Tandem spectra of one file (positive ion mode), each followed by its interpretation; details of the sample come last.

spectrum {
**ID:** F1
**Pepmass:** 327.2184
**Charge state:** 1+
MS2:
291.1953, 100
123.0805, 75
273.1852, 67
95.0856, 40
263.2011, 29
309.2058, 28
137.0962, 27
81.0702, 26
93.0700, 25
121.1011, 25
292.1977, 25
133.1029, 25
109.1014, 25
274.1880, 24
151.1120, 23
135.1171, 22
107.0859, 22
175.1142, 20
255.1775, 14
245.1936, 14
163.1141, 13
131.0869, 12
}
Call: C18H31O5+; most likely C18H30O5 as [M+H]+. No structure assigned. Retention 4.3 min.
Assigned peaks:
- 309.2058 = C18H29O4+ loss of H2O
- 291.1953 = C18H27O3+ loss of 2 H2O
- 273.1852 = C18H25O2+ loss of 3 H2O
- 263.2011 = C17H27O2+ loss of CH2O2 + H2O
- 151.1120 = C10H15O+
- 137.0962 = C9H13O+
- 135.1171 = C10H15+
- 123.0805 = C8H11O+
- 121.1011 = C9H13+
- 109.1014 = C8H13+
- 107.0859 = C8H11+
- 95.0856 = C7H11+
- 93.0700 = C7H9+
- 81.0702 = C6H9+

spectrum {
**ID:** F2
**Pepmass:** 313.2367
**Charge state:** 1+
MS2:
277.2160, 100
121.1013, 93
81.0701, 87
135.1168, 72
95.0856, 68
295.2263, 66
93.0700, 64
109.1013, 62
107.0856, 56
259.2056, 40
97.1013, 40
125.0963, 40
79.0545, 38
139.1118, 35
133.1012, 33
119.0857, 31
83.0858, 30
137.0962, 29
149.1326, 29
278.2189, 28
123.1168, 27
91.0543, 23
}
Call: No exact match. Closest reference: 8-hydroxy-8-(3-octyloxiran-2-yl)octanoic acid, CCCCCCCCC1OC1C(O)CCCCCCC(=O)O ([M+H]+ 315.2530), shifted by -2.0157 (-H2). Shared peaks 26, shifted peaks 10. So [M+H]+ of C18H32O4. Reads as two fewer hydrogens (one more ring or double bond). Treat the relationship as a lead only. Retention 4.4 min.
Assigned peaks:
- 277.2160 = C18H29O2+ loss of 2 H2O
- 259.2056 = C18H27O+ loss of 3 H2O
- 149.1326 = C11H17+
- 139.1118 = C9H15O+
- 137.0962 = C9H13O+
- 135.1168 = C10H15+
- 133.1012 = C10H13+
- 123.1168 = C9H15+
- 121.1013 = C9H13+
- 119.0857 = C9H11+
- 109.1013 = C8H13+
- 107.0856 = C8H11+
- 97.1013 = C7H13+
- 95.0856 = C7H11+
- 93.0700 = C7H9+
- 91.0543 = C7H7+
- 83.0858 = C6H11+
- 81.0701 = C6H9+
- 79.0545 = C6H7+

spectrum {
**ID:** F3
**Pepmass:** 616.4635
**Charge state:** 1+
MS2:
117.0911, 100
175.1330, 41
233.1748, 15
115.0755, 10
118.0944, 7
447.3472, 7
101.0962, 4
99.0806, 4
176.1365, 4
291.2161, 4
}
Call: [M+NH4]+ of C30H62O11: PPG (10), CC(O)COC(C)COC(C)COC(C)COC(C)COC(C)COC(C)COC(C)COC(C)COC(C)CO, or an isomer much like it. Likely class: Organooxygen compounds. Retention 4.4 min.
Assigned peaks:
- 233.1748 = C12H25O4+
- 175.1330 = C9H19O3+
- 117.0911 = C6H13O2+
- 115.0755 = C6H11O2+
- 101.0962 = C6H13O+
- 99.0806 = C6H11O+
Chance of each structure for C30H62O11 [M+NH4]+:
- PPG (10), CC(O)COC(C)COC(C)COC(C)COC(C)COC(C)COC(C)COC(C)COC(C)COC(C)CO, p=48%
- CC(O)COC(C)COC(C)COC(C)COC(C)COCC(C)OCC(C)OCC(C)OCC(C)OCC(C)O, p=10%
- not listed, p=42%

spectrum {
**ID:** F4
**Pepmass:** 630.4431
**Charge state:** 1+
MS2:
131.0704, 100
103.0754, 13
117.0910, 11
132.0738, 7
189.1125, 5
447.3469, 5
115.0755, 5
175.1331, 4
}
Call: C30H64NO12+; most likely C30H60O12 as [M+NH4]+. No structure assigned. Retention 4.5 min.
Assigned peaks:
- 189.1125 = C9H17O4+
- 131.0704 = C6H11O3+
- 117.0910 = C6H13O2+
- 115.0755 = C6H11O2+
- 103.0754 = C5H11O2+
Chance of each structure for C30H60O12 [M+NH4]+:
- CC(O)COC(C)COC(C)COC(C)COC(C)COC(C)COC(C)COC(C)COC(C)COC(C)C(=O)O (in silico), p=9%
- CC(O)COC(C)COC(C)COC(C)COC(C)COC(C)COC(C)COC(C)COC(C)COCCC(=O)O, p=6%
- not listed, p=85%

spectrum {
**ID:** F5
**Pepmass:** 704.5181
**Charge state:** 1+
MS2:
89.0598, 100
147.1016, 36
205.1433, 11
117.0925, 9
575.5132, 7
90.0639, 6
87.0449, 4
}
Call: C34H74NO13+; most likely C34H70O13 as [M+NH4]+. No structure assigned. Retention 4.5 min.
Assigned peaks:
- 205.1433 = C10H21O4+
- 147.1016 = C7H15O3+
- 89.0598 = C4H9O2+
- 87.0449 = C4H7O2+

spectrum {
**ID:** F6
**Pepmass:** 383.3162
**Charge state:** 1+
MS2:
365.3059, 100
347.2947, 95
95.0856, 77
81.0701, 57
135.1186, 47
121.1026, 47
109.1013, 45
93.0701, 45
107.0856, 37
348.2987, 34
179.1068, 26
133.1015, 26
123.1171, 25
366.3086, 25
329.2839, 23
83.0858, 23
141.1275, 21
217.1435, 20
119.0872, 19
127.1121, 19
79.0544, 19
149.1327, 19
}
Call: C23H43O4+; most likely C23H42O4 as [M+H]+. No structure assigned. Retention 4.5 min.
Assigned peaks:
- 365.3059 = C23H41O3+ loss of H2O
- 347.2947 = C23H39O2+ loss of 2 H2O
- 329.2839 = C23H37O+ loss of 3 H2O
- 217.1435 = C11H21O4+
- 179.1068 = C11H15O2+
- 149.1327 = C11H17+
- 141.1275 = C9H17O+
- 133.1015 = C10H13+
- 127.1121 = C8H15O+
- 123.1171 = C9H15+
- 109.1013 = C8H13+
- 107.0856 = C8H11+
- 95.0856 = C7H11+
- 93.0701 = C7H9+
- 83.0858 = C6H11+
- 81.0701 = C6H9+
- 79.0544 = C6H7+

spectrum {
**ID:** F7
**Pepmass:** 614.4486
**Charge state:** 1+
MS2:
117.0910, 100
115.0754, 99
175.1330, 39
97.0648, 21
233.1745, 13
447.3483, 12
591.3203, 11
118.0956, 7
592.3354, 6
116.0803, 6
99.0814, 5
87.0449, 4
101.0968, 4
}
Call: C30H64NO11+; most likely C30H60O11 as [M+NH4]+. No structure assigned. Likely class: Organooxygen compounds. Retention 4.6 min.
Assigned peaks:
- 233.1745 = C12H25O4+
- 175.1330 = C9H19O3+
- 117.0910 = C6H13O2+
- 115.0754 = C6H11O2+
- 99.0814 = C6H11O+
- 97.0648 = C6H9O+
- 87.0449 = C4H7O2+
Chance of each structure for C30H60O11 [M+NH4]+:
- CC(O)COC(C)COC(C)COC(C)COC(C)COC(C)COC(C)COC(C)COC(C)COCC1CO1 (in silico), p=14%
- CC(CO)OCC(C)OCC(C)OCC(C)OCC(C)OCC(C)OCC(C)OCC(C)OCC(C)OCC1CO1 (in silico), p=3%
- not listed, p=83%

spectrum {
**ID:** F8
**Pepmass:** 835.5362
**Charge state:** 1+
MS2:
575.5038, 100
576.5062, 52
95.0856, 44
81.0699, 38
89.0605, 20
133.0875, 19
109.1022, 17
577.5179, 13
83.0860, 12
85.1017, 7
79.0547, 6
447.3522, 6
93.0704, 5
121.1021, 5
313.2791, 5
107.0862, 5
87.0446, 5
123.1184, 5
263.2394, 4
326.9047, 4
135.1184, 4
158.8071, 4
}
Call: C43H80O13P+; most likely C43H79O13P as [M+H]+. No structure assigned. Retention 4.6 min.
Assigned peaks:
- 577.5179 = C37H69O4+
- 575.5038 = C37H67O4+
- 121.1021 = C9H13+
- 109.1022 = C8H13+
- 107.0862 = C8H11+
- 95.0856 = C7H11+
- 93.0704 = C7H9+
- 89.0605 = C4H9O2+
- 87.0446 = C4H7O2+
- 85.1017 = C6H13+
- 83.0860 = C6H11+
- 81.0699 = C6H9+
- 79.0547 = C6H7+

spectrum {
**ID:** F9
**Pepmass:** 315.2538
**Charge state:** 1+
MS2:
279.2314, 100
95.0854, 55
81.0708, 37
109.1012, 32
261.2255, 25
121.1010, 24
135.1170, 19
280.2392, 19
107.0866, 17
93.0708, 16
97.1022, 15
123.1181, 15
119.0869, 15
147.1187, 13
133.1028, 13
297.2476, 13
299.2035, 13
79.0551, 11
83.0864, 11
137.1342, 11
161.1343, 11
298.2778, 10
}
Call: C18H35O4+; most likely C18H34O4 as [M+H]+. No structure assigned. Retention 4.7 min.
Assigned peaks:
- 279.2314 = C18H31O2+ loss of 2 H2O
- 135.1170 = C10H15+
- 121.1010 = C9H13+
- 109.1012 = C8H13+
- 107.0866 = C8H11+
- 97.1022 = C7H13+
- 95.0854 = C7H11+
- 93.0708 = C7H9+
- 83.0864 = C6H11+
- 81.0708 = C6H9+
- 79.0551 = C6H7+
Chance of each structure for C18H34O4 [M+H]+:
- 18-hydroxy-(9,10)-epoxy-octadecanoate, O=C(O)CCCCCCCC1OC1CCCCCCCCO, p=10%
- not listed, p=90%

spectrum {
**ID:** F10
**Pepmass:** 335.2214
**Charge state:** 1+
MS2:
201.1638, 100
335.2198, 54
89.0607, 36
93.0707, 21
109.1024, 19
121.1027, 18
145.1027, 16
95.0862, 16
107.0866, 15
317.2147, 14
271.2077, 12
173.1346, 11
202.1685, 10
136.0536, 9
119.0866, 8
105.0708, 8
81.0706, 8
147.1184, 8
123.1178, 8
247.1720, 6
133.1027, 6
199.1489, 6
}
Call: C20H31O4+; most likely C20H30O4 as [M+H]+. No structure assigned. Retention 4.7 min.
Assigned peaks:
- 335.2198 = C20H31O4+ (precursor)
- 271.2077 = C19H27O+ loss of CH2O2 + H2O
- 201.1638 = C15H21+
- 199.1489 = C15H19+
- 123.1178 = C9H15+
- 119.0866 = C9H11+
- 107.0866 = C8H11+
- 105.0708 = C8H9+
- 95.0862 = C7H11+
- 93.0707 = C7H9+
- 81.0706 = C6H9+
Chance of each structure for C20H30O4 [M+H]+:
- CC(C)C1(O)C=C2C(=O)CC3C(C)(C(=O)O)CCCC3(C)C2CC1, p=8%
- CC1(C(=O)O)CCCC2(C)C3CC4OC(C)(C)C4(O)C=C3CCC12, p=4%
- not listed, p=88%

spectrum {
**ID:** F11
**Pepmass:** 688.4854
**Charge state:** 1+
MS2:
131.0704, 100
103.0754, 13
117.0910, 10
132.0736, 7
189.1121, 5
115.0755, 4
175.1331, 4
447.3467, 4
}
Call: C33H70NO13+; most likely C33H66O13 as [M+NH4]+. No structure assigned. Retention 4.7 min.
Assigned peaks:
- 189.1121 = C9H17O4+
- 175.1331 = C9H19O3+
- 131.0704 = C6H11O3+
- 117.0910 = C6H13O2+
- 115.0755 = C6H11O2+
- 103.0754 = C5H11O2+
Chance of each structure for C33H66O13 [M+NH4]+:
- CC(O)COC(C)COC(C)COC(C)COC(C)COC(C)COC(C)COC(C)COC(C)COC(C)COC(C)C(=O)O (in silico), p=12%
- CC(O)COC(C)COC(C)COC(C)COC(C)COC(C)COC(C)COC(C)COC(C)COC(C)COCCC(=O)O, p=6%
- not listed, p=82%

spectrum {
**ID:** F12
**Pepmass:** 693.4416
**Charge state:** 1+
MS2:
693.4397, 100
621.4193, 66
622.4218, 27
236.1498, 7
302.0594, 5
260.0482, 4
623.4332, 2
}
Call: C33H66NaO13+; most likely C33H66O13 as [M+Na]+. No structure assigned. This ion alone may not settle the call. Retention 4.8 min.

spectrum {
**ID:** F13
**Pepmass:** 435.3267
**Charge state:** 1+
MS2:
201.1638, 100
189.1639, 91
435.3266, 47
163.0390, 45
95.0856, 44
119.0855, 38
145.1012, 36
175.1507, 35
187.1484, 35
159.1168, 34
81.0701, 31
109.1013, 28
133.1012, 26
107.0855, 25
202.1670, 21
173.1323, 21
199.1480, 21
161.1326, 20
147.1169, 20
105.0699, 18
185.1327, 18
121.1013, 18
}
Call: Composition C30H43O2+; not identified further. Retention 4.8 min.
Assigned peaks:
- 435.3266 = C30H43O2+ (precursor)
- 201.1638 = C15H21+
- 199.1480 = C15H19+
- 189.1639 = C14H21+
- 187.1484 = C14H19+
- 185.1327 = C14H17+
- 173.1323 = C13H17+
- 161.1326 = C12H17+
- 159.1168 = C12H15+
- 147.1169 = C11H15+
- 145.1012 = C11H13+
- 133.1012 = C10H13+
- 121.1013 = C9H13+
- 119.0855 = C9H11+
- 109.1013 = C8H13+
- 107.0855 = C8H11+
- 105.0699 = C8H9+
- 95.0856 = C7H11+
- 81.0701 = C6H9+

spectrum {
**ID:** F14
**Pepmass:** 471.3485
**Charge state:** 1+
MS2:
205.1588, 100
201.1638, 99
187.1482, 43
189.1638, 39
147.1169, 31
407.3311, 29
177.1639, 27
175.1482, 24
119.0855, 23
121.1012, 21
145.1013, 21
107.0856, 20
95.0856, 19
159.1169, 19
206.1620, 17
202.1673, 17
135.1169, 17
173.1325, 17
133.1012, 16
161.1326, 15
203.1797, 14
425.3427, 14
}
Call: Composition C30H47O4+; not identified further. Likely class: Prenol lipids. Retention 4.8 min.
Assigned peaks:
- 425.3427 = C29H45O2+ loss of CH2O2
- 407.3311 = C29H43O+ loss of CH2O2 + H2O
- 205.1588 = C14H21O+
- 203.1797 = C15H23+
- 201.1638 = C15H21+
- 189.1638 = C14H21+
- 187.1482 = C14H19+
- 177.1639 = C13H21+
- 175.1482 = C13H19+
- 173.1325 = C13H17+
- 161.1326 = C12H17+
- 159.1169 = C12H15+
- 147.1169 = C11H15+
- 145.1013 = C11H13+
- 135.1169 = C10H15+
- 133.1012 = C10H13+
- 121.1012 = C9H13+
- 119.0855 = C9H11+
- 107.0856 = C8H11+
- 95.0856 = C7H11+
Chance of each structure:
- euscaphic acid, CC1CCC2(C(=O)O)CCC3(C)C(=CCC4C5(C)CC(O)C(O)C(C)(C)C5CCC43C)C2C1(C)O as [M+H-H2O]+, p=30%
- Goreishic acid I, CC1=C2C3=CCC4C5(C)CC(O)C(O)C(C)(C)C5CCC4(C)C3(C)CCC2(C(=O)O)CCC1C as [M+H]+, p=4%
- 3-Oxopomolic acid, CC1CCC2(C(=O)O)CCC3(C)C(=CCC4C5(C)CCC(=O)C(C)(C)C5CCC43C)C2C1(C)O as [M+H]+, p=3%
- not listed, p=63%

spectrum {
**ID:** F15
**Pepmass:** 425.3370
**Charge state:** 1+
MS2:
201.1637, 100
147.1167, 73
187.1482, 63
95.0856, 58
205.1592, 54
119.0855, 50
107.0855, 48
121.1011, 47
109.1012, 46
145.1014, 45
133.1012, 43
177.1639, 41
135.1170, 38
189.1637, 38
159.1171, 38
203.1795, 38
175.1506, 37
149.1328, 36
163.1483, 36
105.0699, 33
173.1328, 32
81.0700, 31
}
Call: Formula only (level 4): ion C22H46N2NaO4+; adduct uncertain. Retention 4.8 min.
Assigned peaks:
- 205.1592 = C14H21O+
- 203.1795 = C15H23+
- 201.1637 = C15H21+
- 189.1637 = C14H21+
- 187.1482 = C14H19+
- 177.1639 = C13H21+
- 173.1328 = C13H17+
- 163.1483 = C12H19+
- 159.1171 = C12H15+
- 149.1328 = C11H17+
- 147.1167 = C11H15+
- 145.1014 = C11H13+
- 135.1170 = C10H15+
- 133.1012 = C10H13+
- 121.1011 = C9H13+
- 119.0855 = C9H11+
- 109.1012 = C8H13+
- 107.0855 = C8H11+
- 105.0699 = C8H9+
- 95.0856 = C7H11+
- 81.0700 = C6H9+

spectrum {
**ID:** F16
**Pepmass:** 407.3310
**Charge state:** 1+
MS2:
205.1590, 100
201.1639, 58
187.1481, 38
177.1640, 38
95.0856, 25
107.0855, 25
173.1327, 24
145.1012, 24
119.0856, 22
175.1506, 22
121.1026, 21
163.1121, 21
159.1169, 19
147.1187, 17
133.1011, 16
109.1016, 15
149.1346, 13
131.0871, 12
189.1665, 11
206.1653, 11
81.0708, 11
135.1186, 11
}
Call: Composition C29H43O+; not identified further. Retention 4.8 min.
Assigned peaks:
- 205.1590 = C14H21O+
- 201.1639 = C15H21+
- 187.1481 = C14H19+
- 177.1640 = C13H21+
- 173.1327 = C13H17+
- 163.1121 = C11H15O+
- 159.1169 = C12H15+
- 145.1012 = C11H13+
- 133.1011 = C10H13+
- 119.0856 = C9H11+
- 109.1016 = C8H13+
- 107.0855 = C8H11+
- 95.0856 = C7H11+
- 81.0708 = C6H9+

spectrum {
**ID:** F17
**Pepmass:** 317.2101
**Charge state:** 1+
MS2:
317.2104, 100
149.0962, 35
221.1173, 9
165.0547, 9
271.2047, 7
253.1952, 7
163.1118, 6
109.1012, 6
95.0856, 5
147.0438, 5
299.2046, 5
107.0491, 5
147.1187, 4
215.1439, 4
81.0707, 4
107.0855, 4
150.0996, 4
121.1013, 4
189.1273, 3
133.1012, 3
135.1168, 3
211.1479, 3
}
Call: Tentative composition C20H29O3+. Retention 5.0 min.
Assigned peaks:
- 317.2104 = C20H29O3+ (precursor)
- 271.2047 = C19H27O+ loss of CH2O2
- 253.1952 = C19H25+ loss of CH2O2 + H2O
- 221.1173 = C13H17O3+ loss of C7H12
- 215.1439 = C15H19O+
- 211.1479 = C16H19+
- 189.1273 = C13H17O+
- 165.0547 = C9H9O3+
- 163.1118 = C11H15O+
- 149.0962 = C10H13O+
- 147.0438 = C9H7O2+
- 135.1168 = C10H15+
- 133.1012 = C10H13+
- 121.1013 = C9H13+
- 109.1012 = C8H13+
- 107.0855 = C8H11+
- 107.0491 = C7H7O+
- 95.0856 = C7H11+
- 81.0707 = C6H9+

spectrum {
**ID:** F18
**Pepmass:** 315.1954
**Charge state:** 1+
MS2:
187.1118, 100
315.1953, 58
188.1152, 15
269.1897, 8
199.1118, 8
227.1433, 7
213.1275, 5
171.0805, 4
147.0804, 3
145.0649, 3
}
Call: Neutral formula C20H26O3 ([M+H]+); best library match 1,4a-dimethyl-9-oxo-7-propan-2-yl-3,4,10,10a-tetrahydro-2H-phenanthrene-1-carboxylic acid, SMILES CC(C)c1ccc2c(c1)C(=O)CC1C(C)(C(=O)O)CCCC21C. Class: Lipids and lipid-like molecules > Prenol lipids. Retention 5.1 min.
Assigned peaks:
- 315.1953 = C20H27O3+ (precursor)
- 269.1897 = C19H25O+ loss of CH2O2
- 227.1433 = C16H19O+ loss of C4H8O2
- 213.1275 = C15H17O+
- 199.1118 = C14H15O+
- 187.1118 = C13H15O+
- 171.0805 = C12H11O+
- 147.0804 = C10H11O+
- 145.0649 = C10H9O+

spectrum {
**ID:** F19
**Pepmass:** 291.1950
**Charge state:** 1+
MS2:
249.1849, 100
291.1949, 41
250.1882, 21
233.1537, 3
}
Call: Composition C18H27O3+; not identified further. Retention 5.1 min.
Assigned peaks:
- 291.1949 = C18H27O3+ (precursor)
- 249.1849 = C16H25O2+ loss of C2H2O

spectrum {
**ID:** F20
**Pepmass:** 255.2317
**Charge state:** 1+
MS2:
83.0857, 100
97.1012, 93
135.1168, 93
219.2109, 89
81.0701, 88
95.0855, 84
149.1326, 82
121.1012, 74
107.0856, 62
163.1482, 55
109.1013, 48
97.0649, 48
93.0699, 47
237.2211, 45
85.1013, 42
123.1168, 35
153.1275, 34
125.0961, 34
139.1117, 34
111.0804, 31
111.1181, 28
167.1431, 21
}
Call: Composition C16H31O2+; not identified further. Retention 5.1 min.
Assigned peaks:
- 237.2211 = C16H29O+ loss of H2O
- 219.2109 = C16H27+ loss of 2 H2O
- 167.1431 = C11H19O+ loss of C5H12O
- 153.1275 = C10H17O+
- 139.1117 = C9H15O+
- 135.1168 = C10H15+
- 125.0961 = C8H13O+
- 123.1168 = C9H15+
- 121.1012 = C9H13+
- 111.0804 = C7H11O+
- 109.1013 = C8H13+
- 107.0856 = C8H11+
- 97.1012 = C7H13+
- 97.0649 = C6H9O+
- 95.0855 = C7H11+
- 93.0699 = C7H9+
- 85.1013 = C6H13+
- 83.0857 = C6H11+
- 81.0701 = C6H9+

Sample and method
Source: Zea mays
Acquired on: Q-Exactive
Preparation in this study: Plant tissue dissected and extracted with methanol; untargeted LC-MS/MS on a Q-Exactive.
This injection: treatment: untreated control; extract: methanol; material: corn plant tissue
Title: Corn-Bacillus Interaction V
